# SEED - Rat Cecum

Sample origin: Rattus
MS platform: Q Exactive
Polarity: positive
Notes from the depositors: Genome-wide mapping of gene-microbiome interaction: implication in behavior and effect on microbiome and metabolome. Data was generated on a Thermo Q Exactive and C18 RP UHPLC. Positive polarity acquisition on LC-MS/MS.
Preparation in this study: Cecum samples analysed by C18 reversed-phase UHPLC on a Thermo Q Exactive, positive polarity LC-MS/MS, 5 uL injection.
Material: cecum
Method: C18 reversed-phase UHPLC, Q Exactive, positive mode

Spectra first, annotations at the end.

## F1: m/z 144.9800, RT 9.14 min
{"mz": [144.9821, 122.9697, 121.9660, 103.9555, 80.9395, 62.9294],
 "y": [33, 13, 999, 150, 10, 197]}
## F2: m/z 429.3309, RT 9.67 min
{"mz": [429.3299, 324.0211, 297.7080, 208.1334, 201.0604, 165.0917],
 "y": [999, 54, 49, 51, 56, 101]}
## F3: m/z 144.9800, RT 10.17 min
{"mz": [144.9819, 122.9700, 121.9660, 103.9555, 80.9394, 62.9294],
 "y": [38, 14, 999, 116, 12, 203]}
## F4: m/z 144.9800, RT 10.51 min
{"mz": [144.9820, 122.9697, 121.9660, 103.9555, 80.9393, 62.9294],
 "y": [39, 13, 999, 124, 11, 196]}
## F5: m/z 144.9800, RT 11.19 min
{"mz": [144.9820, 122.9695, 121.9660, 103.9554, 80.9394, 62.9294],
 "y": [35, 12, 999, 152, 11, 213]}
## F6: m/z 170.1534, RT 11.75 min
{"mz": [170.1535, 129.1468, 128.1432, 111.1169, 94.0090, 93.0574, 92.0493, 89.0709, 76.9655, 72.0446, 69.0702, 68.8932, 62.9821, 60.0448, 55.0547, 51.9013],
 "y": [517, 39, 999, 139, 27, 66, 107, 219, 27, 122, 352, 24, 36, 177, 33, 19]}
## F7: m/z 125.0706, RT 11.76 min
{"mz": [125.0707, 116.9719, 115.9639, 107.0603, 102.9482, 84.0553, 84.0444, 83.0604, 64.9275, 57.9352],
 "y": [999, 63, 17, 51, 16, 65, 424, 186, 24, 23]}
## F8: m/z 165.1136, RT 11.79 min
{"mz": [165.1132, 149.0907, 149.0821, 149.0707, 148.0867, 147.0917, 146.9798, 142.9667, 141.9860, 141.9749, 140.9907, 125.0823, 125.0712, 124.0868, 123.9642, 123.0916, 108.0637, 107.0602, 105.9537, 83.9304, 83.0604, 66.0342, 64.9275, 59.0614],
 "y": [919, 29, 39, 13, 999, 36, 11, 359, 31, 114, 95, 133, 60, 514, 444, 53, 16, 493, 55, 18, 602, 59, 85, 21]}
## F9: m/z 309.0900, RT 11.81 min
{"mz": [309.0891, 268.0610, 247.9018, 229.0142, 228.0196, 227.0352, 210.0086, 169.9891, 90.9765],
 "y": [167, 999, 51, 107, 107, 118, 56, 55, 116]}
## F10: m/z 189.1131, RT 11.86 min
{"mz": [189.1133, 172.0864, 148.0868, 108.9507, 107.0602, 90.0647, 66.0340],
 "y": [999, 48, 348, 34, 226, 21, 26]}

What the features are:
F1 (144.9800): Not annotated.
F2 (429.3309): Not annotated.
F3 (144.9800): Not annotated.
F4 (144.9800): Not annotated.
F5 (144.9800): Unassigned.
F6 (170.1534): Composition C10H20NO+; not identified further.
Fragment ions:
  170.1535 C10H20NO+ precursor
  128.1432 C8H18N+ loss of C2H2O
  111.1169 C8H15+ loss of C2H5NO
  72.0446 C3H6NO+ loss of C7H14
  69.0702 C5H9+
  60.0448 C2H6NO+
F7 (125.0706): Composition C6H9N2O+; not identified further.
Fragment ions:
  125.0707 C6H9N2O+ precursor
  107.0603 C6H7N2+ loss of H2O
  84.0444 C4H6NO+ loss of C2H3N
  83.0604 C4H7N2+ loss of C2H2O
F8 (165.1136): Composition C8H13N4+; not identified further.
Fragment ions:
  165.1132 C8H13N4+ precursor
  148.0867 C8H10N3+ loss of NH3
  125.0823 C5H9N4+ loss of C3H4
  124.0868 C6H10N3+ loss of C2H3N
  123.0916 C7H11N2+ loss of CH2N2
  107.0602 C6H7N2+ loss of C2H6N2
  83.0604 C4H7N2+ loss of C4H6N2
  66.0342 C4H4N+ loss of C4H9N3
F9 (309.0900): Unassigned.
F10 (189.1131): Composition C10H13N4+; not identified further.
Fragment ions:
  189.1133 C10H13N4+ precursor
  172.0864 C10H10N3+ loss of NH3
  148.0868 C8H10N3+ loss of C2H3N
  107.0602 C6H7N2+ loss of C4H6N2
  66.0340 C4H4N+
